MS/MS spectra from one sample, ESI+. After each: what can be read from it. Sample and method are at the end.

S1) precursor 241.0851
Intense [above 30% of base peak] at m/z 209.0588 [C14H9O2+].
Moderate [10-30%] at m/z 152.0617 [C12H8+•]	153.0692 [C12H9+]	210.0620.
Faint [below 10%] at m/z 105.0342 [C7H5O+ benzoyl]	154.0726	169.0644 [C12H9O+]	181.0635	211.0660.
Annotation: Neutral formula C15H12O3 ([M+H]+); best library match Methyl 2-benzoylbenzoate, SMILES COC(=O)c1ccccc1C(=O)c1ccccc1. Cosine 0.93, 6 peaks. tR 317 s.

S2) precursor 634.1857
Intense [above 30% of base peak] at m/z 616.1775 [C27H25F3N7O7+]	617.1805.
Moderate [10-30%] at m/z 557.1627	632.1743	634.1844 [C27H27F3N7O8+ precursor].
Faint [below 10%] at m/z 437.1916	558.1627 [C26H23F3N5O6+]	573.1583	574.1606	590.1656	591.1667	614.1877	618.1843	631.1342.
Annotation: C27H27F3N7O8+ fits the precursor and fragments; [M+H]+ of C27H26F3N7O8. Structure not assigned. tR 341 s.

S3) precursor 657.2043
Intense [above 30% of base peak] at m/z 616.1774 [C27H25F3N7O7+]	617.1804.
Moderate [10-30%] at m/z 557.1637.
Faint [below 10%] at m/z 558.1669	614.1815	615.1849	618.1828	619.1838	634.1872.
Annotation: Level 4: C29H28F3N8O7+. tR 341 s.

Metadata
Organism or sample type: Mus musculus
Mass spectrometer: impact
Preparation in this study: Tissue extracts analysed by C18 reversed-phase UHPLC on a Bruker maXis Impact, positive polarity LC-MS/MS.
Method: C18 RP-UHPLC positive maXis Impact
Material: vagina
Treatment: Candida colonization
